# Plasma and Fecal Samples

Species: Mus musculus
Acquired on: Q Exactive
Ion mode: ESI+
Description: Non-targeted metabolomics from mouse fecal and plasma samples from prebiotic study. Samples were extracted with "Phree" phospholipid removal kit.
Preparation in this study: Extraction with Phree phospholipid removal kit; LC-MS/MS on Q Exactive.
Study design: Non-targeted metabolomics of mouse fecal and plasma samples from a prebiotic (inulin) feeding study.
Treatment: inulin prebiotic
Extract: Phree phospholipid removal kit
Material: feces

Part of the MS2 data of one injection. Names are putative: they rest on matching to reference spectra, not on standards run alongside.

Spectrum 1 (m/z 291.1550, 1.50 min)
strong (>30%): 132.0658 [C5H10NO3+] 86.0607 [C4H8NO+]
medium (5-30%): 291.1555 [precursor] 273.1441 [C12H21N2O5+ (H2O lost)] 245.1497 [C11H21N2O4+ (CH2O2 lost)] 227.1392 [C11H19N2O3+ (CH2O2 + H2O lost)] 132.1020 [C6H14NO2+] 116.0710 [C5H10NO2+] 114.0553 [C5H8NO2+] 102.0555 [C4H8NO2+] 86.0970 [C5H12N+]
weak (<5%): 199.1443 [C10H19N2O2+ (C2H4O4 lost)] 159.0765 142.0500 [C6H8NO3+]
Assignment: C12H23N2O6+; most likely C12H22N2O6 as [M+H]+. No structure assigned. Confidence 1.00.
Possible structures for C12H22N2O6 [M+H]+ (probability): CCC(C)C(NC(=O)CNC(C(=O)O)C(C)O)C(=O)O (in silico), p=7% | CC(C)CC(NC(=O)CNC(C(=O)O)C(C)O)C(=O)O (in silico), p=6% | something else, p=87%

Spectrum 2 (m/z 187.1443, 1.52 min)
strong (>30%): 145.1337 [C7H17N2O+ (C2H2O lost)] 128.1073 [C7H14NO+ (C2H5NO lost)] 86.0971 [C5H12N+]
medium (5-30%): 187.1437 [precursor]
weak (<5%): 169.1333 131.1181 114.0917
Assignment: Ion formula C9H19N2O2+; adduct and structure open. Confidence 1.00.

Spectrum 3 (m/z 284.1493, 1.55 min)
strong (>30%): 266.1390 [C14H20NO4+ (H2O lost)] 105.0704 [C8H9+]
medium (5-30%): 284.1498 [precursor] 249.0874 248.1284 [C14H18NO3+ (2 H2O lost)] 200.1073 134.0967 [C9H12N+]
weak (<5%): 267.1705 267.0969 203.0820 156.0771 122.0969 [C8H12N+] 110.0718
Assignment: Level 3: related to the [M+H]+ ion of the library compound, OCC(O)C(O)C(O)C(CO)NCCc1ccccc1, with -H2 (-2.0157 Da). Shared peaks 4, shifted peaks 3. That gives C14H21NO5 ([M+H]+). Probably two fewer hydrogens (one more ring or double bond); the site is not known. Treat the relationship as a lead only.

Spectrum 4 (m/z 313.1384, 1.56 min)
strong (>30%): 313.1374 [precursor] 200.0532 [C6H11NNaO5+]
medium (5-30%): 269.1111 [C10H18N2NaO5+ (C2H4O lost)] 214.1273 213.1238 [C10H17N2O3+] 156.0269 [C4H7NNaO4+] 154.0843 [C6H13NNaO2+] 116.0712 [C5H10NO2+] 111.0444 [C6H7O2+] 84.0815 [C5H10N+]
weak (<5%): 295.1325 154.0480 [C5H9NNaO3+] 86.0972 [C5H12N+] 81.0342
Assignment: C12H22N2NaO6+; most likely C12H22N2O6 as [M+Na]+. No structure assigned. Class: Carboxylic acids and derivatives. Confidence 0.94.

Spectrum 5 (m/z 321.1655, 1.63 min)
strong (>30%): 267.1342 [C13H19N2O4+ (3 H2O lost)] 221.1287 [C12H17N2O2+] 114.0554 [C5H8NO2+]
medium (5-30%): 275.1607 [C12H23N2O5+ (CH2O2 lost)] 189.1237 [C8H17N2O3+] 162.0764 [C6H12NO4+] 144.0658 [C6H10NO3+] 143.1182 [C7H15N2O+] 132.1021 [C6H14NO2+] 116.0711 [C5H10NO2+] 108.0449 [C6H6NO+] 98.0608 [C5H8NO+] 86.0971 [C5H12N+] 85.0404 [C3H5N2O+]
Assignment: Tentative composition C13H25N2O7+. Confidence 0.54.

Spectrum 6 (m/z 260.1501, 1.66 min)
strong (>30%): 260.1500 [precursor] 242.1396 [C12H20NO4+ (H2O lost)] 216.0992 214.1435 [C11H20NO3+ (CH2O2 lost)] 132.1021 [C6H14NO2+] 86.0971 [C5H12N+] 84.0815 [C5H10N+]
medium (5-30%): 242.0333 214.1079 [C10H16NO4+ (C2H6O lost)] 197.1286 189.1237 186.0894 143.1184 84.0451 [C4H6NO+]
Assignment: Tentative composition C12H22NO5+. Confidence 0.79.

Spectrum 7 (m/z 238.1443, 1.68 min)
strong (>30%): 238.1439 [precursor] 220.1333 [C13H18NO2+ (H2O lost)] 194.1177 [C11H16NO2+ (C2H4O lost)] 105.0703 [C8H9+]
medium (5-30%): 176.1071 [C11H14NO+ (C2H6O2 lost)]
weak (<5%): 192.1023 174.1280 167.0899 164.1071 160.1120 142.0500 120.0811 [C8H10N+]
Assignment: C13H20NO3+; most likely C13H19NO3 as [M+H]+. No structure assigned. Confidence 0.96.

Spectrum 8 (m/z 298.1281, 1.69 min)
strong (>30%): 298.1281 [precursor] 280.1180 [C14H18NO5+ (H2O lost)] 262.1076 [C14H16NO4+ (2 H2O lost)] 234.1126 [C13H16NO3+ (CH2O2 + H2O lost)] 200.1072 [C13H14NO+ (CH6O5 lost)] 105.0704 [C8H9+]
medium (5-30%): 252.1220 216.1022 [C13H14NO2+ (CH6O4 lost)] 134.0966 [C9H12N+] 132.0810 [C9H10N+] 131.0580 120.0811 [C8H10N+]
weak (<5%): 198.0919 [C13H12NO+] 116.0710 [C5H10NO2+]
Assignment: C14H20NO6+; most likely C14H19NO6 as [M+H]+. No structure assigned. Confidence 0.96.
Possible structures for C14H19NO6 [M+H]+ (probability): O=C(NCCc1ccccc1)C1OC(O)C(O)C(O)C1O (in silico), p=17% | Phenethylamine glucuronide, O=C(O)C1OC(NCCc2ccccc2)C(O)C(O)C1O, p=5% | O=CC(O)C(O)C(O)C(O)C(=O)NCCc1ccccc1 (in silico), p=4% | something else, p=74%

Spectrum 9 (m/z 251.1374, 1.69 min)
strong (>30%): 251.1373 [precursor] 138.0527 [C5H9NNaO2+]
medium (5-30%): 154.0840 [C6H13NNaO2+ (C5H7NO lost)] 154.0477 [C5H9NNaO3+ (C6H11N lost)]
weak (<5%): 233.1574 233.0923 232.9289 179.1068 163.0390 137.0461 120.0812 110.0715 86.0971 [C5H12N+] 84.0814
Assignment: C11H20N2NaO3+; most likely C11H20N2O3 as [M+Na]+. No structure assigned. Confidence 0.96.
Possible structures for C11H20N2O3 [M+Na]+ (probability): Leucylproline, CC(C)CC(N)C(=O)N1CCCC1C(=O)O, p=14% | H-Ile-Pro-OH, CCC(C)C(N)C(=O)N1CCCC1C(=O)O, p=8% | Pro-ile, CCC(C)C(NC(=O)C1CCCN1)C(=O)O, p=6% | something else, p=72%

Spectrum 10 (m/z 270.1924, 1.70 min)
strong (>30%): 270.1927 [precursor] 211.1443 [C11H19N2O2+ (CH5N3 lost)]
medium (5-30%): 253.1662 [C12H21N4O2+ (NH3 lost)] 183.1494 [C10H19N2O+ (C2H5N3O lost)] 98.0606 [C5H8NO+]
weak (<5%): 225.1708 210.1603 206.0801 182.1656 166.1229 141.1023 133.0323 86.0971 [C5H12N+]
Assignment: C12H24N5O2+; most likely C12H23N5O2 as [M+H]+. No structure assigned. Confidence 0.96.
Possible structures for C12H23N5O2 [M+H]+ (probability): cyclo(L-Leu-Arg), CC(C)CC1NC(=O)C(CCCNC(=N)N)NC1=O, p=44% | CCC(C)C1NC(=O)C(CCCNC(=N)N)NC1=O (in silico), p=7% | something else, p=49%

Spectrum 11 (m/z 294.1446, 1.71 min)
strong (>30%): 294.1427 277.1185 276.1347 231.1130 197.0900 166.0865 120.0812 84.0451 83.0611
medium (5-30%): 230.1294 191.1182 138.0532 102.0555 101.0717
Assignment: No confident match or formula.

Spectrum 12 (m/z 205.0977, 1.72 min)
strong (>30%): 188.0708 [C11H10NO2+ (NH3 lost)] 146.0602 [C9H8NO+ (C2H5NO lost)]
medium (5-30%): 159.0919 [C10H11N2+ (CH2O2 lost)] 144.0810 [C10H10N+ (CH3NO2 lost)] 118.0655 [C8H8N+ (C3H5NO2 lost)]
weak (<5%): 205.0978 [precursor] 170.0602 [C11H8NO+ (H2O + NH3 lost)] 132.0811 [C9H10N+ (C2H3NO2 lost)] 120.0811
Assignment: C11H12N2O2, seen as [M+H]+. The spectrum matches Tryptophan, NC(Cc1c[nH]c2ccccc12)C(=O)O (MSI level 2). Ambiguous: O=C(O)CNCc1c[nH]c2ccccc12 fits too.

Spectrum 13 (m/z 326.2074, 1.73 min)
strong (>30%): 213.1236 [C10H17N2O3+] 211.1443 [C11H19N2O2+] 183.1495 [C10H19N2O+]
medium (5-30%): 326.2077 [precursor] 116.0710 [C5H10NO2+] 98.0606 [C5H8NO+] 86.0971 [C5H12N+]
weak (<5%): 126.0553 [C6H8NO2+]
Assignment: C16H28N3O4+; most likely C16H27N3O4 as [M+H]+. No structure assigned. Class: Polypeptides. Confidence 0.98.
Possible structures for C16H27N3O4 [M+H]+ (probability): Ile-Pro-Pro, CCC(C)C(N)C(=O)N1CCCC1C(=O)N1CCCC1C(=O)O, p=47% | Leu-Pro-Pro, CC(C)CC(N)C(=O)N1CCCC1C(=O)N1CCCC1C(=O)O, p=32% | something else, p=21%

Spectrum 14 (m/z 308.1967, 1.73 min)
strong (>30%): 308.1968 [precursor]
medium (5-30%): 266.1864 [C14H24N3O2+ (C2H2O lost)] 264.2072 [C15H26N3O+ (CO2 lost)] 138.0547 [C7H8NO2+] 137.1075 [C8H13N2+]
weak (<5%): 262.1914 [C15H24N3O+ (CH2O2 lost)] 221.1652 [C13H21N2O+ (C3H5NO2 lost)] 220.1810 [C13H22N3+ (C3H4O3 lost)] 211.1059 168.0660 [C8H10NO3+] 130.0864 [C6H12NO2+] 126.0553 [C6H8NO2+] 86.0971 [C5H12N+] 84.0815 [C5H10N+]
Assignment: C16H26N3O3+; most likely C16H25N3O3 as [M+H]+. No structure assigned. Class: Carboxylic acids and derivatives. Confidence 0.80.
Possible structures for C16H25N3O3 [M+H]+ (probability): CC(=O)NC(CCCCNCCCc1cccnc1)C(=O)O (in silico), p=17% | something else, p=83%

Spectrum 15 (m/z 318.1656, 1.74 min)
strong (>30%): 187.0716 [C7H11N2O4+] 173.1287 [C8H17N2O2+] 159.0766 [C6H11N2O3+] 143.1181 [C7H15N2O+] 141.0661 [C6H9N2O2+] 132.1022 [C6H14NO2+] 86.0971 [C5H12N+]
medium (5-30%): 243.1339 [C11H19N2O4+ (C2H5NO2 lost)] 201.1238 [C9H17N2O3+] 189.1236 [C8H17N2O3+] 124.0397 [C6H6NO2+] 102.0555 [C4H8NO2+] 96.0451 [C5H6NO+] 84.0451 [C4H6NO+]
Assignment: C13H24N3O6+; most likely C13H23N3O6 as [M+H]+. No structure assigned. Confidence 0.98.

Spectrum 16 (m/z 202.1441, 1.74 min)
strong (>30%): 202.1440 [precursor] 184.1334 [C10H18NO2+ (H2O lost)]
medium (5-30%): 184.0974 156.1385 [C9H18NO+ (CH2O2 lost)] 156.1021 [C8H14NO2+ (C2H6O lost)] 146.0813 [C6H12NO3+ (C4H8 lost)] 144.1021 [C7H14NO2+ (C3H6O lost)] 130.1229 [C7H16NO+ (C3H4O2 lost)] 128.0711 [C6H10NO2+ (C4H10O lost)] 116.0711 [C5H10NO2+ (C5H10O lost)] 114.0555 [C5H8NO2+ (C5H12O lost)] 112.0762 [C6H10NO+ (C4H10O2 lost)] 88.0400 [C3H6NO2+] 84.0814 [C5H10N+]
Assignment: Ion formula C10H20NO3+; adduct and structure open. Confidence 0.99.

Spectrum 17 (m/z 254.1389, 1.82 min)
strong (>30%): 236.1282 [C13H18NO3+ (H2O lost)] 105.0703 [C8H9+]
medium (5-30%): 254.1387 [precursor] 134.0966 [C9H12N+]
weak (<5%): 218.1177 [C13H16NO2+ (2 H2O lost)] 176.1071 146.0965 [C10H12N+]
Assignment: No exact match. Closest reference: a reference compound, OCC(O)C(O)C(O)CNCCc1ccccc1 ([M+H]+ 256.1543), shifted by -2.0157 (-H2). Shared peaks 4, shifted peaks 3. Formula C13H19NO4, [M+H]+. Probably two fewer hydrogens (one more ring or double bond); the site is not known.

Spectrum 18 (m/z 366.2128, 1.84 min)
strong (>30%): 348.2021 [C16H30NO7+ (H2O lost)] 251.1504 [C11H23O6+] 202.1440 [C10H20NO3+]
medium (5-30%): 366.2095 [precursor] 232.1545 [C11H22NO4+] 223.1556 [C10H23O5+] 220.1546 [C10H22NO4+] 178.1340 146.0812 [C6H12NO3+] 129.0549 [C6H9O3+] 110.0717 83.0499 [C5H7O+]
weak (<5%): 184.1333 [C10H18NO2+] 111.0446 [C6H7O2+]
Assignment: Formula only (level 4): ion C16H32NO8+; adduct uncertain.

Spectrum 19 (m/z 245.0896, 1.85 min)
strong (>30%): 245.0894 [precursor]
medium (5-30%): 227.0239 142.1593 142.0632 [C8H9NNa+] 98.0219 [C2H5NNaO2+] 86.0971 [C5H12N+] 86.0607 [C4H8NO+] 84.0815 [C5H10N+] 84.0451 [C4H6NO+]
weak (<5%): 140.1068 [C8H14NO+] 128.1067 126.0912 [C7H12NO+] 116.0707 [C5H10NO2+] 100.1123
Assignment: C11H14N2NaO3+; most likely C11H14N2O3 as [M+Na]+. No structure assigned. Confidence 0.96.
Possible structures for C11H14N2O3 [M+Na]+ (probability): Glycyl-phenylalanine, NCC(=O)NC(Cc1ccccc1)C(=O)O, p=19% | something else, p=81%

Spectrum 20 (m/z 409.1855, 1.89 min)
strong (>30%): 188.0708 [C11H10NO2+]
medium (5-30%): 205.0975 [C11H13N2O2+] 166.0727 146.0602 [C9H8NO+]
weak (<5%): 310.1774 213.1237 159.0922 144.0810 120.0814 118.0653 84.0813
Assignment: Ion formula C22H25N4O4+; adduct and structure open. Confidence 0.99.
Possible structures for C11H12N2O2 [2M+H]+ (probability): Tryptophan, NC(Cc1c[nH]c2ccccc12)C(=O)O, p=30% | something else, p=70%

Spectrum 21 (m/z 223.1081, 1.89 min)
strong (>30%): 166.0864 [C9H12NO2+ (piece *NC(Cc1ccccc1)C(=O)O)] 120.0811 [C8H10N+ phenylalanine immonium]
medium (5-30%): 177.1024 [C10H13N2O+ (CH2O2 lost)]
weak (<5%): 223.1101 [precursor] 149.0598 [C9H9O2+ (piece *C(Cc1ccccc1)C(=O)O)] 131.0495 [C9H7O+ (C2H8N2O2 lost)]
Assignment: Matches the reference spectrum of Glycyl-L-phenylalanine. Formula C11H14N2O3, ion [M+H]+, structure NCC(=O)NC(Cc1ccccc1)C(=O)O.

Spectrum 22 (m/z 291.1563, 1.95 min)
strong (>30%): 245.1497 [C11H21N2O4+ (CH2O2 lost)] 132.0658 [C5H10NO3+] 86.0607 [C4H8NO+]
medium (5-30%): 291.1581 [precursor] 227.1392 [C11H19N2O3+ (CH2O2 + H2O lost)] 201.1238 [C9H17N2O3+ (C3H6O3 lost)] 199.1445 [C10H19N2O2+ (C2H4O4 lost)] 158.1179 [C8H16NO2+] 132.1020 [C6H14NO2+] 102.0556 [C4H8NO2+] 86.0971 [C5H12N+] 84.0814 [C5H10N+]
weak (<5%): 173.1285 [C8H17N2O2+] 104.0711 [C4H10NO2+]
Assignment: C12H23N2O6+; most likely C12H22N2O6 as [M+H]+. No structure assigned. Class: Carboxylic acids and derivatives. Confidence 0.98.

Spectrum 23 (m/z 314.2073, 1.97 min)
strong (>30%): 314.2070 [precursor] 110.0717 [C5H8N3+]
medium (5-30%): 268.2018 [C14H26N3O2+ (CH2O2 lost)] 268.1658 215.1399 156.0769 [C6H10N3O2+] 112.0873 [C5H10N3+] 95.0609 [C5H7N2+]
weak (<5%): 297.1820 270.2174 [C14H28N3O2+ (CO2 lost)] 269.1860 [C14H25N2O3+ (CH3NO lost)] 253.1913 [C14H25N2O2+ (CH3NO2 lost)] 116.0710 [C5H10NO2+] 83.0610 [C4H7N2+]
Assignment: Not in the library, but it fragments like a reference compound (CCCCCCCCC(=O)NC(Cc1c[nH]cn1)C(=O)O) offset by +18.0106 = +H2O. (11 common, 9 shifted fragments) Ion formula C15H28N3O4+. Most simply water added: a hydrated form, or a less dehydrated ion of the same compound, position undetermined. The formula is firmer than the structure.

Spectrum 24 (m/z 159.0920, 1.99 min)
strong (>30%): 159.0918 [precursor] 132.0810 [C9H10N+ (HCN lost)]
medium (5-30%): 146.9615 142.0654 [C10H8N+ (NH3 lost)] 135.9456 130.0654 [C9H8N+ (CH3N lost)] 128.9511 99.0446
weak (<5%): 141.0911 117.0576 97.0653 95.0860 90.9772 84.0814
Assignment: Ion formula C10H11N2+; adduct and structure open. Confidence 1.00.

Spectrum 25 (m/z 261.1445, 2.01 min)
strong (>30%): 132.1021 [C6H14NO2+] 86.0971 [C5H12N+] 84.0451 [C4H6NO+]
medium (5-30%): 261.1451 [precursor] 244.1180 [C11H18NO5+ (NH3 lost)] 198.1127 [C10H16NO3+ (CH5NO2 lost)] 130.0865 130.0502 [C5H8NO3+] 84.0814
weak (<5%): 215.1392 198.1853 170.1177 [C9H16NO2+ (C2H5NO3 lost)] 118.0867 102.0555 [C4H8NO2+]
Assignment: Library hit: gamma-Glutamylleucine; C11H20N2O5; [M+H]+; CC(C)CC(NC(=O)CCC(N)C(=O)O)C(=O)O. Isomers are not excluded.

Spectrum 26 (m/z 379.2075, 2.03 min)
strong (>30%): 379.2065 [precursor] 233.1497 [C10H21N2O4+] 220.1181 [C9H18NO5+] 182.0638 101.0602 [C5H9O2+]
medium (5-30%): 361.1968 [C16H29N2O7+ (H2O lost)] 361.1436 343.1325 325.1196 218.0847 187.1443 [C9H19N2O2+] 156.1021 [C8H14NO2+] 132.1022 [C6H14NO2+] 116.0711 [C5H10NO2+]
Assignment: C16H31N2O8+; most likely C16H30N2O8 as [M+H]+. No structure assigned. Confidence 0.95.

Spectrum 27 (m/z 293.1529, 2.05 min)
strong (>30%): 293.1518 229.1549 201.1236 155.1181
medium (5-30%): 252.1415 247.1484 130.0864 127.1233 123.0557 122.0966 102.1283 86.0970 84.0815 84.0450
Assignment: No annotation.

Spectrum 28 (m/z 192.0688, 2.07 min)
strong (>30%): 150.0585 [C5H12NO2S+ (C2H2O lost)] 144.0657 [C6H10NO3+ (CH4S lost)] 133.0320 [C5H9O2S+ (C2H5NO lost)] 104.0534 [C4H10NS+ (C3H4O3 lost)] 98.0606 [C5H8NO+ (C2H6O2S lost)]
medium (5-30%): 192.0654 146.0632 [C6H12NOS+ (CH2O2 lost)] 136.0620 102.0555 [C4H8NO2+ (C3H6OS lost)]
weak (<5%): 174.0563 146.0961
Assignment: Level 2: N-acetyl-dl-methionine | C7H13NO3S | [M+H]+ | CSCCC(NC(C)=O)C(=O)O The spectrum does not separate it from CCCC(=O)NC(CS)C(=O)O.

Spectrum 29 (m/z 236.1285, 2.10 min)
strong (>30%): 236.1283 [precursor] 190.1228 [C12H16NO+ (CH2O2 lost)] 105.0704 [C8H9+]
medium (5-30%): 172.1122 [C12H14N+ (CH2O2 + H2O lost)] 160.1334 119.0733
weak (<5%): 218.1653 218.1179 [C13H16NO2+ (H2O lost)] 134.0966 [C9H12N+] 132.0808 [C9H10N+] 120.0811 [C8H10N+] 103.0548 [C8H7+] 91.0548 87.0686
Assignment: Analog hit: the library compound | O=C(O)C(Cc1ccccc1)NCC(O)C(O)CO | [M+H]+ | delta -34.0055 | -H2O2. (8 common, 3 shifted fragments) Formula C13H17NO3, [M+H]+. The link is tentative.

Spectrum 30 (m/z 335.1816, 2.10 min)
strong (>30%): 335.1807 [precursor] 259.1655 [C12H23N2O4+ (C2H4O3 lost)] 176.0920 [C7H14NO4+] 158.0814 [C7H12NO3+] 130.0865 [C6H12NO2+] 100.0762 [C5H10NO+]
medium (5-30%): 317.1714 [C14H25N2O6+ (H2O lost)] 289.1756 [C13H25N2O5+ (CH2O2 lost)] 289.1191 271.1652 [C13H23N2O4+ (CH2O2 + H2O lost)] 132.1022 [C6H14NO2+] 112.0762 [C6H10NO+] 86.0971 [C5H12N+] 82.0658 [C5H8N+]
Assignment: C14H27N2O7+; most likely C14H26N2O7 as [M+H]+. No structure assigned. Confidence 0.98.
